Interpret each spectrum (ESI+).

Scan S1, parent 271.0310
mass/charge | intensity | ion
92.0498 | 60 | C6H6N+ loss of C3H5N3O2S2
93.0535 | 8 | 
108.0444 | 100 | C6H6NO+ loss of C3H5N3OS2
109.0494 | 13 | 
116.0281 | 15 | C3H6N3S+ loss of C6H5NO2S
156.0116 | 87 | C6H6NO2S+ loss of C3H5N3S
157.0160 | 10 | 
158.0092 | 2 | 
210.0777 | 4 | 
271.0312 | 3 | C9H11N4O2S2+ (precursor)
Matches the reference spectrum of sulfamethizole. Formula C9H10N4O2S2, ion [M+H]+, structure Cc1nnc(NS(=O)(=O)c2ccc(N)cc2)s1. Retention time: 2.9 min.

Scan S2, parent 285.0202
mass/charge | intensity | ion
66.0432 | 2 | 
92.0499 | 84 | C6H6N+ loss of C4H4ClN3O2S
93.0530 | 8 | 
108.0442 | 88 | C6H6NO+ loss of C4H4ClN3OS
130.0161 | 13 | C4H5ClN3+ loss of C6H5NO2S
132.0152 | 3 | 
145.0071 | 2 | 
156.0111 | 100 | C6H6NO2S+ loss of C4H4ClN3
157.0140 | 7 | 
158.0093 | 2 | 
Sulfachloropyridazine, C10H9ClN4O2S, [M+H]+, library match (level 2). SMILES c1(N)ccc(S(=O)(=O)Nc2ccc(Cl)nn2)cc1. Retention time: 3.2 min.

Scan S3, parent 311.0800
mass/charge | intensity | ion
92.0494 | 35 | C6H6N+
108.0445 | 49 | C6H6NO+
154.0603 | 13 | C6H8N3O2+ loss of C6H7NO2S
156.0107 | 44 | C6H6NO2S+ loss of C6H9N3O2
156.0764 | 100 | C6H10N3O2+ loss of C6H5NO2S
157.0800 | 7 | 
173.0588 | 14 | 
218.0218 | 16 | C6H8N3O4S+ loss of C6H7N
245.1039 | 14 | C12H13N4O2+ loss of H2O2S
311.0802 | 15 | C12H15N4O4S+ (precursor)
Sulfadimethoxine, C12H14N4O4S, [M+H]+, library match (level 2). SMILES COc1cc(NS(=O)(=O)c2ccc(N)cc2)nc(OC)n1 Could also be Sulfadoxine (COc1ncnc(NS(=O)(=O)c2ccc(N)cc2)c1OC). Retention time: 3.9 min.

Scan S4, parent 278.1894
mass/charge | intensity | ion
91.0548 | 66 | C7H7+ benzyl/tropylium
105.0700 | 58 | C8H9+ loss of C12H15N
117.0692 | 70 | C9H9+ loss of C11H15N
155.0856 | 47 | C12H11+ loss of C8H13N
191.0849 | 71 | C15H11+ loss of C5H13N
203.0848 | 46 | 
205.1009 | 66 | C16H13+ loss of C4H11N
218.1086 | 68 | 
233.1312 | 100 | C18H17+ loss of C2H7N
278.1893 | 41 | C20H24N+ (precursor)
[M+H]+, C20H23N, CN(C)CCC=C1c2ccccc2CCc2ccccc21, Amitriptyline [level 2]. Retention time: 4.2 min.

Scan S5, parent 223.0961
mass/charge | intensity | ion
98.9748 | 30 | 
121.0298 | 6 | 
140.9508 | 7 | 
149.0222 | 100 | C8H5O3+ loss of C4H10O
150.0269 | 13 | 
163.0450 | 6 | 
177.0913 | 6 | C11H13O2+ loss of CH2O2
179.0603 | 25 | 
180.9732 | 5 | 
207.0546 | 12 | 
Ion C12H15O4+, likely [M+H]+ of C12H14O4; structure open. Class: Benzene and substituted derivatives. Estimated probability 0.91. Retention time: 5.3 min.
Chance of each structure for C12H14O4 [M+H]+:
- Diethyl phthalate, CCOC(=O)c1ccccc1C(=O)OCC, p=26%
- Monobutyl phthalate, CCCCOC(=O)c1ccccc1C(=O)O, p=25%
- other, p=49%

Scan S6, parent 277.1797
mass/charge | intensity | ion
159.0852 | 21 | 
159.1156 | 19 | C12H15+ loss of C5H10O3
175.0629 | 17 | 
177.0884 | 13 | 
179.1069 | 37 | C11H15O2+ loss of C6H10O
219.1368 | 27 | C14H19O2+ loss of C3H6O
221.1194 | 19 | 
235.1693 | 100 | C15H23O2+ loss of C2H2O
236.1736 | 22 | 
277.1797 | 28 | C17H25O3+ (precursor)
The ion is C17H25O3+. Estimated probability 0.93. Retention time: 7.0 min.

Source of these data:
MS platform: impact
Study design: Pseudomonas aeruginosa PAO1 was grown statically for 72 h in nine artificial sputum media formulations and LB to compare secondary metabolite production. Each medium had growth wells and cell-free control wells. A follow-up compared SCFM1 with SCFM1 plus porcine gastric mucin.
Sample: setting: static 24-well plate, 37 C; time: 72 h; run type: standard
Data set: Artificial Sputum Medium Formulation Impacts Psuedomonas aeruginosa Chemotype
